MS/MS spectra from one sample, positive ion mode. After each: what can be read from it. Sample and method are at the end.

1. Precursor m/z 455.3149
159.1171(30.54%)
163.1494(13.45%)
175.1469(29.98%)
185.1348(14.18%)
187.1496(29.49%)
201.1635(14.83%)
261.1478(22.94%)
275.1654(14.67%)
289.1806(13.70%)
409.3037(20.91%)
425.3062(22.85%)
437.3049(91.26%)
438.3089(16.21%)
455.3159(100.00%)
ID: The ion is C29H43O4+. It comes off at 328 s.
Peaks: 455.3159 precursor | 437.3049 C29H41O3+ (H2O lost) | 425.3062 C28H41O3+ (CH2O lost) | 289.1806 C18H25O3+ | 275.1654 C17H23O3+ | 261.1478 C16H21O3+ | 201.1635 C15H21+ | 187.1496 C14H19+ | 163.1494 C12H19+ | 159.1171 C12H15+

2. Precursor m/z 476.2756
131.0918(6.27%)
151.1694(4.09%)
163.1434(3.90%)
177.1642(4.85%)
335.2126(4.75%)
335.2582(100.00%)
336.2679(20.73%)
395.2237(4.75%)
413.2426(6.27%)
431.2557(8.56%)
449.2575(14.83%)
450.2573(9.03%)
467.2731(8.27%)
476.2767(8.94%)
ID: lysophosphatidylethanolamine; LPE 18:3; C23H42NO7P; [M+H]+. It comes off at 395 s.
Peaks: 476.2767 precursor | 431.2557 C22H40O6P+ (CH3NO lost) | 336.2679 C17H39NO3P+ | 335.2582 C21H35O3+ | 177.1642 C13H21+

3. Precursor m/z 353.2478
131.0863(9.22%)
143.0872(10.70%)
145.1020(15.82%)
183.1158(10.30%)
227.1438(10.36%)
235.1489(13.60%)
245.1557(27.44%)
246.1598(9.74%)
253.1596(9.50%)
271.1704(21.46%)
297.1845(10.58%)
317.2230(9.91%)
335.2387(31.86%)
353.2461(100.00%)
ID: The ion is C24H33O2+. Likely class: Steroids and steroid derivatives. Possibly formed in the source. It comes off at 308 s.
Peaks: 353.2461 precursor | 335.2387 C24H31O+ (H2O lost) | 297.1845 C20H25O2+ (C4H8 lost) | 271.1704 C18H23O2+ (C6H10 lost) | 253.1596 C18H21O+ | 245.1557 C16H21O2+ | 235.1489 C18H19+ | 227.1438 C16H19O+ | 183.1158 C14H15+ | 145.1020 C11H13+ | 131.0863 C10H11+

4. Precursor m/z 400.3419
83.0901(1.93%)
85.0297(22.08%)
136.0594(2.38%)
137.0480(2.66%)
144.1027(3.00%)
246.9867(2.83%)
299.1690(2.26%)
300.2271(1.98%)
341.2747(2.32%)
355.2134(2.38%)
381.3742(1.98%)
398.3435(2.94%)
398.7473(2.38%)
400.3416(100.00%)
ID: The ion is C23H46NO4+. Likely class: Fatty Acyls. It comes off at 478 s.
Peaks: 400.3416 precursor | 144.1027 C7H14NO2+ | 85.0297 C4H5O2+

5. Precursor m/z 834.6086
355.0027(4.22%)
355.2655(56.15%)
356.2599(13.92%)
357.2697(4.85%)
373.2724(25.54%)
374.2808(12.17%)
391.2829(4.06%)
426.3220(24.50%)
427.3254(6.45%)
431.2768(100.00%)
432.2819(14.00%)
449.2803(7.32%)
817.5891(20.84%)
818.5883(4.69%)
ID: Tentative composition C48H84NO10+. It comes off at 342 s.
Peaks: 817.5891 C48H81O10+ (NH3 lost) | 426.3220 C24H44NO5+ | 391.2829 C24H39O4+ | 374.2808 C24H38O3+• | 373.2724 C24H37O3+ | 356.2599 C23H34NO2+ | 355.2655 C24H35O2+

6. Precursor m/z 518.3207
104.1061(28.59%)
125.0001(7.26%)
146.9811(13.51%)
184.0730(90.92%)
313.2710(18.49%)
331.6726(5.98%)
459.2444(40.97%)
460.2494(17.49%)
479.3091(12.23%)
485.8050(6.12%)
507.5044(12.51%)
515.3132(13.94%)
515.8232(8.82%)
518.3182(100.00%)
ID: The ion is C24H50NNaO7P+. Likely class: Glycerophospholipids. It comes off at 452 s.
Peaks: 518.3182 precursor | 479.3091 C22H49NaO7P+ (C2HN lost) | 146.9811 C2H5NaO4P+ | 104.1061 C5H14NO+

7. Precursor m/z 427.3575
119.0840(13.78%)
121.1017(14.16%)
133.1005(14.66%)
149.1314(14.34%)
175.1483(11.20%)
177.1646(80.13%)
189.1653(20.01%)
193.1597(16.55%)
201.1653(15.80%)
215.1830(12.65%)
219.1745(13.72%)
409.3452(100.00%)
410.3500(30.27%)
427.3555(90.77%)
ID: The ion is C29H47O2+. It comes off at 412 s.
Peaks: 427.3555 precursor | 409.3452 C29H45O+ (H2O lost) | 219.1745 C15H23O+ | 201.1653 C15H21+ | 193.1597 C13H21O+ | 189.1653 C14H21+ | 177.1646 C13H21+ | 175.1483 C13H19+ | 133.1005 C10H13+ | 121.1017 C9H13+

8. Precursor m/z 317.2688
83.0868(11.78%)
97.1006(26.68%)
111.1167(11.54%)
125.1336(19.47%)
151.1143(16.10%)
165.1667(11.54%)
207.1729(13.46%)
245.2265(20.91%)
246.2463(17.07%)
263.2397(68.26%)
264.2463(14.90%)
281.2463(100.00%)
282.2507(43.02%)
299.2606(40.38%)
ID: The ion is C18H37O4+. Likely class: Fatty Acyls. It comes off at 352 s.
Structure candidates for C18H36O4 [M+H]+, most likely first: 0.25 9,10-Dihydroxystearic acid, CCCCCCCCC(O)C(O)CCCCCCCC(=O)O | 0.06 5,8-dihydroxyoctadecanoic acid, CCCCCCCCCCC(O)CCC(O)CCCC(=O)O | 0.04 10,18-dihydroxyoctadecanoic acid, O=C(O)CCCCCCCCC(O)CCCCCCCCO | 0.04 4,14-dihydroxy-octadecanoic acid, CCCCC(O)CCCCCCCCCC(O)CCC(=O)O | 0.04 10,11-dihydroxy stearic acid, CCCCCCCC(O)C(O)CCCCCCCCC(=O)O | 0.57 not listed
Peaks: 299.2606 C18H35O3+ (H2O lost) | 281.2463 C18H33O2+ (2 H2O lost) | 245.2265 C18H29+ (H8O4 lost) | 125.1336 C9H17+ | 111.1167 C8H15+ | 97.1006 C7H13+ | 83.0868 C6H11+

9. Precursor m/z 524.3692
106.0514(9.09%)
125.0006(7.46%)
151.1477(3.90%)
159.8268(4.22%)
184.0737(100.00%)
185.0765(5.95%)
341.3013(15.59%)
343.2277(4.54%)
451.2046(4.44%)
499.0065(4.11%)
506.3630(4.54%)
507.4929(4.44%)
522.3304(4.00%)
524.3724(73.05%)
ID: The ion is C26H55NO7P+. Likely class: Glycerophospholipids. It comes off at 493 s.
Peaks: 524.3724 precursor | 506.3630 C26H53NO6P+ (H2O lost) | 184.0737 C5H15NO4P+ | 125.0006 C2H6O4P+

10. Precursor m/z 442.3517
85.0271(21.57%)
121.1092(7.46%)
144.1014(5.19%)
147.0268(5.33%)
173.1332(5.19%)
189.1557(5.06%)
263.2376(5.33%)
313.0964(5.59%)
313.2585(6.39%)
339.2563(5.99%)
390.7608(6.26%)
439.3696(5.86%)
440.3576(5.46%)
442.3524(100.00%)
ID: Fragments are those of a acylcarnitine. Mass fits CAR 18:1;O, C25H47NO5, as [M+H]+. The places of the oxygens and of any double bond are not determined. It comes off at 367 s.
Peaks: 442.3524 precursor | 263.2376 C18H31O+ | 173.1332 C13H17+ | 144.1014 C7H14NO2+

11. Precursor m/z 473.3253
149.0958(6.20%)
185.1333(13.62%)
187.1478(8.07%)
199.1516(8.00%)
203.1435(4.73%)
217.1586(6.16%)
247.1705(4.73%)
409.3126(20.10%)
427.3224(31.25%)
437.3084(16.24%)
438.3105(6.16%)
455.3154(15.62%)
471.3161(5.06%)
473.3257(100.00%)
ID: The ion is C29H45O5+. It comes off at 357 s.
Peaks: 473.3257 precursor | 455.3154 C29H43O4+ (H2O lost) | 437.3084 C29H41O3+ (2 H2O lost) | 427.3224 C28H43O3+ (CH2O2 lost) | 409.3126 C28H41O2+ (CH2O2 + H2O lost) | 247.1705 C16H23O2+ | 217.1586 C15H21O+ | 203.1435 C14H19O+ | 187.1478 C14H19+ | 185.1333 C14H17+ | 149.0958 C10H13O+

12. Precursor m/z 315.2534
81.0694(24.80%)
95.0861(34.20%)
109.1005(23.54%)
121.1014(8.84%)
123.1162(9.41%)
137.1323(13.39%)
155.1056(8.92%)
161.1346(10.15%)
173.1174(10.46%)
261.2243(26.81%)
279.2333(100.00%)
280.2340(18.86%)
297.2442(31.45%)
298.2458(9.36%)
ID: The ion is C18H35O4+. It comes off at 363 s.
Peaks: 297.2442 C18H33O3+ (H2O lost) | 279.2333 C18H31O2+ (2 H2O lost) | 173.1174 C9H17O3+ | 137.1323 C10H17+ | 123.1162 C9H15+ | 121.1014 C9H13+ | 109.1005 C8H13+ | 95.0861 C7H11+ | 81.0694 C6H9+

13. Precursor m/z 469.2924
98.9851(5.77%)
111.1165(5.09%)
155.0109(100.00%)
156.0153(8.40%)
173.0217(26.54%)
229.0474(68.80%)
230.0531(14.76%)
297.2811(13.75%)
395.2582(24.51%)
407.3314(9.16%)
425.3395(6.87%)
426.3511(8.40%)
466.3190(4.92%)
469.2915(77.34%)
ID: Lipid LPG O-16:1 (C22H45O8P, [M+H]+); chains and positions are not fixed. It comes off at 486 s.
Peaks: 469.2915 precursor | 395.2582 C19H40O6P+ (C3H6O2 lost) | 297.2811 C19H37O2+ | 229.0474 C6H14O7P+ | 173.0217 C3H10O6P+ | 155.0109 C3H8O5P+ | 111.1165 C8H15+ | 98.9851 H4O4P+

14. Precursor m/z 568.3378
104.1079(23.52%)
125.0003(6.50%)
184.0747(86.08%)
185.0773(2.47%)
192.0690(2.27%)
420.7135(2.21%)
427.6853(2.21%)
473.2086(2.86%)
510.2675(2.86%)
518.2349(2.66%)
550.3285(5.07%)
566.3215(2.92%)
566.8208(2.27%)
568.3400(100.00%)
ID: LPC 22:6, C30H50NO7P, [M+H]+; lysophosphatidylcholine by its class-specific fragments. It comes off at 434 s.
Peaks: 568.3400 precursor | 550.3285 C30H49NO6P+ (H2O lost) | 125.0003 C2H6O4P+ | 104.1079 C5H14NO+

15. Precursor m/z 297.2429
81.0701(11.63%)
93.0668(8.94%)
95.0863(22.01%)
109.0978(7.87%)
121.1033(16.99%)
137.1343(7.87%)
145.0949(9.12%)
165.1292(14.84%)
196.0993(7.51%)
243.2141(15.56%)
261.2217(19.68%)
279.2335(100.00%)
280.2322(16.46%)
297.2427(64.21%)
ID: The ion is C18H33O3+. It comes off at 363 s.
Peaks: 297.2427 precursor | 279.2335 C18H31O2+ (H2O lost) | 261.2217 C18H29O+ (2 H2O lost) | 95.0863 C7H11+ | 81.0701 C6H9+

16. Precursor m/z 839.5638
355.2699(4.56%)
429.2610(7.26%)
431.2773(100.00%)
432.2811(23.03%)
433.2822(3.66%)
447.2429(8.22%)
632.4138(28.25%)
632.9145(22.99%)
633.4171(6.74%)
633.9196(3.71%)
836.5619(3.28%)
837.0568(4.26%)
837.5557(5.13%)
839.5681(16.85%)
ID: The ion is C48H80NaO10+. Likely class: Steroids and steroid derivatives. It comes off at 314 s.

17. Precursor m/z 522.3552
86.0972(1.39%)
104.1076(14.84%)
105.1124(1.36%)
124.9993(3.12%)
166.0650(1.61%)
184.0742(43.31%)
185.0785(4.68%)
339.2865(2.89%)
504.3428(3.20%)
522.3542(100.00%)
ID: Level 3: LPC 18:1 | C26H52NO7P | [M+H]+. It comes off at 463 s.
Peaks: 522.3542 precursor | 504.3428 C26H51NO6P+ (H2O lost) | 184.0742 C5H15NO4P+ | 124.9993 C2H6O4P+ | 104.1076 C5H14NO+

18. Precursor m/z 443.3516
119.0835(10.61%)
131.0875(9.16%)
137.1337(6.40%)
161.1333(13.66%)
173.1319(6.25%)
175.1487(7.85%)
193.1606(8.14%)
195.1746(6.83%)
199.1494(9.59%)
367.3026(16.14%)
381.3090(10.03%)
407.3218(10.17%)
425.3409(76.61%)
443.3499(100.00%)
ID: The ion is C29H47O3+. It comes off at 453 s.
Peaks: 443.3499 precursor | 425.3409 C29H45O2+ (H2O lost) | 367.3026 C26H39O+ (C3H8O2 lost) | 199.1494 C15H19+ | 195.1746 C13H23O+ | 175.1487 C13H19+ | 173.1319 C13H17+ | 161.1333 C12H17+ | 137.1337 C10H17+

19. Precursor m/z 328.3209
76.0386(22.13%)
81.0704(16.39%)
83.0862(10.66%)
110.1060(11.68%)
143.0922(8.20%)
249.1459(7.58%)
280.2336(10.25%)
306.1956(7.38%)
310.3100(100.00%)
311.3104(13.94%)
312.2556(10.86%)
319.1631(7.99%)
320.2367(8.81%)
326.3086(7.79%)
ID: The ion is C20H42NO2+. It comes off at 468 s.
Peaks: 310.3100 C20H40NO+ (H2O lost) | 83.0862 C6H11+ | 81.0704 C6H9+ | 76.0386 C2H6NO2+

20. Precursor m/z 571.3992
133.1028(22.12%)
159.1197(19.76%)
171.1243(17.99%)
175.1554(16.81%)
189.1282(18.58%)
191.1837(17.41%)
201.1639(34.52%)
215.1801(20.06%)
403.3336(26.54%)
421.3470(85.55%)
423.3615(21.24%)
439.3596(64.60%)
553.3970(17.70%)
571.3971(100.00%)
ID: The ion is C35H55O6+. It comes off at 355 s.
Peaks: 571.3971 precursor | 439.3596 C30H47O2+ | 423.3615 C30H47O+ | 421.3470 C30H45O+ | 215.1801 C16H23+ | 201.1639 C15H21+ | 189.1282 C13H17O+

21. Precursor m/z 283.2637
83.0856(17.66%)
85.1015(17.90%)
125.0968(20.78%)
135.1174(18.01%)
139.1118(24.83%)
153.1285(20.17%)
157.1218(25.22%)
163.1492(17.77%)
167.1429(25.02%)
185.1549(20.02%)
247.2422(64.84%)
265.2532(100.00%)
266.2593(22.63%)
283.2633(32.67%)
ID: The ion is C18H35O2+. It comes off at 504 s.
Peaks: 283.2633 precursor | 265.2532 C18H33O+ (H2O lost) | 247.2422 C18H31+ (2 H2O lost) | 185.1549 C11H21O2+ (C7H14 lost) | 167.1429 C11H19O+ | 157.1218 C9H17O2+ | 153.1285 C10H17O+ | 139.1118 C9H15O+ | 135.1174 C10H15+ | 125.0968 C8H13O+ | 85.1015 C6H13+ | 83.0856 C6H11+

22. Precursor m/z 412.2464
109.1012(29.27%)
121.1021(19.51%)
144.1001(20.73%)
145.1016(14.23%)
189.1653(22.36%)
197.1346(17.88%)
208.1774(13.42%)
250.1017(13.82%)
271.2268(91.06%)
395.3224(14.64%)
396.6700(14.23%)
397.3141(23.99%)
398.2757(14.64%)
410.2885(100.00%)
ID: Lipid: LPE 13:0 (C18H38NO7P, [M+H]+). It comes off at 359 s.
Peaks: 271.2268 C16H31O3+ | 189.1653 C14H21+ | 145.1016 C11H13+ | 121.1021 C9H13+ | 109.1012 C8H13+

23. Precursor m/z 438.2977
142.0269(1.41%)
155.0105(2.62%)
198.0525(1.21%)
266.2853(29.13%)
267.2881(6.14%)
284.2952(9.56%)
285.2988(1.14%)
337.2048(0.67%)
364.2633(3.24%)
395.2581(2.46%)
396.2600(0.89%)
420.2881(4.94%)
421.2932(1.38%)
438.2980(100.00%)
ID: Level 3: C21H44NO6P | [M+H]+ | LPE O-16:1 or isomer. Belongs to ether lysophosphatidylethanolamine. It comes off at 461 s.
Peaks: 438.2980 precursor | 420.2881 C21H43NO5P+ (H2O lost) | 284.2952 C18H38NO+ | 266.2853 C18H36N+ | 198.0525 C5H13NO5P+ | 155.0105 C3H8O5P+ | 142.0269 C2H9NO4P+

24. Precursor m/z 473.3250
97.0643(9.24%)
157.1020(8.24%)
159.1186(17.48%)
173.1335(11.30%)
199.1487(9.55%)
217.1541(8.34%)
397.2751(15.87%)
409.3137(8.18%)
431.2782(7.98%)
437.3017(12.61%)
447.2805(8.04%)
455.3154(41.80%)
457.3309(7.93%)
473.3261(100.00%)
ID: The ion is C29H45O5+. It comes off at 318 s.
Peaks: 473.3261 precursor | 455.3154 C29H43O4+ (H2O lost) | 431.2782 C26H39O5+ (C3H6 lost) | 409.3137 C28H41O2+ (CH2O2 + H2O lost) | 397.2751 C26H37O3+ (C3H8O2 lost) | 199.1487 C15H19+ | 173.1335 C13H17+ | 157.1020 C12H13+ | 97.0643 C6H9O+

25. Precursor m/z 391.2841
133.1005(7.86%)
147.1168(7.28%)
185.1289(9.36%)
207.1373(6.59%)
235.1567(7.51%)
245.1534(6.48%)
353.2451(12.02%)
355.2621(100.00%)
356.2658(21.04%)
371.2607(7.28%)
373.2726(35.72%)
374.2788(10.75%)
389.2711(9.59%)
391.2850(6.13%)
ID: The ion is C24H39O4+. Likely class: Steroids and steroid derivatives. It comes off at 343 s.
Peaks: 391.2850 precursor | 373.2726 C24H37O3+ (H2O lost) | 355.2621 C24H35O2+ (2 H2O lost) | 245.1534 C16H21O2+ | 207.1373 C13H19O2+ | 147.1168 C11H15+ | 133.1005 C10H13+

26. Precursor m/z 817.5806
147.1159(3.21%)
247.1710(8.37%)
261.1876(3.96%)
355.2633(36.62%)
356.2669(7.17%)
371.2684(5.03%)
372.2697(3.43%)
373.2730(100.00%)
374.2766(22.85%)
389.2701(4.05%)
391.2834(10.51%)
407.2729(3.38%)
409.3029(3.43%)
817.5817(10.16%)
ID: Tentative composition C48H81O10+. It comes off at 289 s.
Structure candidates for C24H40O5 [2M+H]+, most likely first: 0.30 cholic acid, CC(CCC(=O)O)C1CCC2C3C(O)CC4CC(O)CCC4(C)C3CC(O)C12C | 0.70 not listed
Peaks: 391.2834 C24H39O4+ | 389.2701 C24H37O4+ | 373.2730 C24H37O3+ | 355.2633 C24H35O2+ | 247.1710 C16H23O2+

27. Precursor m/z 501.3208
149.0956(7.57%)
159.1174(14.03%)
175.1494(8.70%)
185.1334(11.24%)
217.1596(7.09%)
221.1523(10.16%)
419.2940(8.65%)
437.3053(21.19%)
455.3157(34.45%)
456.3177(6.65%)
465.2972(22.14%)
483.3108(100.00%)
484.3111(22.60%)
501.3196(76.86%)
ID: The ion is C30H45O6+. It comes off at 367 s.
Peaks: 501.3196 precursor | 483.3108 C30H43O5+ (H2O lost) | 455.3157 C29H43O4+ (CH2O2 lost) | 437.3053 C29H41O3+ (CH2O2 + H2O lost) | 419.2940 C29H39O2+ (CH6O4 lost) | 217.1596 C15H21O+ | 185.1334 C14H17+ | 175.1494 C13H19+ | 159.1174 C12H15+ | 149.0956 C10H13O+

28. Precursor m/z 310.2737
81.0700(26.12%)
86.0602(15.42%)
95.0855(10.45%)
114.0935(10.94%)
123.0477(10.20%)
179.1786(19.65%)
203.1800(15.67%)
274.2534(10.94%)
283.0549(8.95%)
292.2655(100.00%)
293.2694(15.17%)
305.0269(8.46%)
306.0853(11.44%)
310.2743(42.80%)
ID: The ion is C19H36NO2+. It comes off at 391 s.
Peaks: 310.2743 precursor | 292.2655 C19H34NO+ (H2O lost) | 274.2534 C19H32N+ (2 H2O lost) | 179.1786 C13H23+ | 95.0855 C7H11+ | 86.0602 C4H8NO+ | 81.0700 C6H9+

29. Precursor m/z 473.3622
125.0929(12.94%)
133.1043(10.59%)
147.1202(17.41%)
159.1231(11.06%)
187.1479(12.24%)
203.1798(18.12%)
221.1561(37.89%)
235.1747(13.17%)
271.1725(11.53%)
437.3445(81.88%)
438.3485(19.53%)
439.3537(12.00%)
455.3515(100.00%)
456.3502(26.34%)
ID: The ion is C30H49O4+. It comes off at 497 s.
Structure candidates for C30H48O4 [M+H]+, most likely first: 0.07 Echinocystic acid, CC1(C)CCC2(C(=O)O)C(O)CC3(C)C(=CCC4C5(C)CCC(O)C(C)(C)C5CCC43C)C2C1 | 0.05 Triptotriterpenic acid A, CC1(C(=O)O)CC(O)C2(C)CCC3(C)C(=CCC4C5(C)CCC(O)C(C)(C)C5CCC43C)C2C1 | 0.88 not listed
Peaks: 455.3515 C30H47O3+ (H2O lost) | 437.3445 C30H45O2+ (2 H2O lost) | 203.1798 C15H23+ | 187.1479 C14H19+

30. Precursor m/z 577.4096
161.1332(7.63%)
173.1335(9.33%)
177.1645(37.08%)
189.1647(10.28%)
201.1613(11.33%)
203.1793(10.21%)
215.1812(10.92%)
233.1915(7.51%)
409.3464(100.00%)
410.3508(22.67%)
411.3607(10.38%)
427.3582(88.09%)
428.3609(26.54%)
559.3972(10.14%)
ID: The ion is C34H57O7+. It comes off at 411 s.
Peaks: 559.3972 C34H55O6+ (H2O lost) | 427.3582 C29H47O2+ | 411.3607 C29H47O+ | 409.3464 C29H45O+ | 233.1915 C16H25O+ | 215.1812 C16H23+ | 203.1793 C15H23+ | 189.1647 C14H21+ | 177.1645 C13H21+ | 173.1335 C13H17+ | 161.1332 C12H17+

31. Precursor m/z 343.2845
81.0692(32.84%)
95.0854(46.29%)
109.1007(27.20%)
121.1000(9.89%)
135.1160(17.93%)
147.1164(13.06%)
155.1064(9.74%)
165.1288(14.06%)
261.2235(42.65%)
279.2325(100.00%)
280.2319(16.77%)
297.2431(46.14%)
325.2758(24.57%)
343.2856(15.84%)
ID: The ion is C20H39O4+. Likely class: Fatty Acyls. It comes off at 470 s.
Peaks: 343.2856 precursor | 325.2758 C20H37O3+ (H2O lost) | 297.2431 C18H33O3+ (C2H6O lost) | 279.2325 C18H31O2+ (C2H8O2 lost) | 261.2235 C18H29O+ (C2H10O3 lost) | 165.1288 C11H17O+ | 155.1064 C9H15O2+ | 147.1164 C11H15+ | 135.1160 C10H15+ | 109.1007 C8H13+ | 95.0854 C7H11+ | 81.0692 C6H9+

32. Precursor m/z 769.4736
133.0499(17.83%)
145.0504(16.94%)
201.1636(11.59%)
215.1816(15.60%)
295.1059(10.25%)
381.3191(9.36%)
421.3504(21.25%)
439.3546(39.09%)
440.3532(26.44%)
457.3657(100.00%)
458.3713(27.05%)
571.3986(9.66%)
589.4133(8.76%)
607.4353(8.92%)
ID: The ion is C41H69O13+. Likely class: Prenol lipids. It comes off at 326 s.
Peaks: 607.4353 C39H59O5+ | 589.4133 C35H57O7+ | 571.3986 C35H55O6+ | 457.3657 C30H49O3+ | 439.3546 C30H47O2+ | 421.3504 C23H49O6+ | 201.1636 C15H21+ | 145.0504 C6H9O4+ | 133.0499 C5H9O4+

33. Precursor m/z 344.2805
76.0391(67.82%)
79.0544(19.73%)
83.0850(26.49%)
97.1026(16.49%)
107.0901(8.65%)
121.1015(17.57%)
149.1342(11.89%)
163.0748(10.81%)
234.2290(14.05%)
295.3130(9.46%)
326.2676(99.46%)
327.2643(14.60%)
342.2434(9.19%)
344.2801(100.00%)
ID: The ion is C19H38NO4+. Likely class: Carboxylic acids and derivatives. It comes off at 492 s.
Peaks: 344.2801 precursor | 326.2676 C19H36NO3+ (H2O lost) | 163.0748 C10H11O2+ | 121.1015 C9H13+ | 83.0850 C6H11+ | 79.0544 C6H7+ | 76.0391 C2H6NO2+

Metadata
Organism or sample type: Mus musculus
Acquired on: maXis
Preparation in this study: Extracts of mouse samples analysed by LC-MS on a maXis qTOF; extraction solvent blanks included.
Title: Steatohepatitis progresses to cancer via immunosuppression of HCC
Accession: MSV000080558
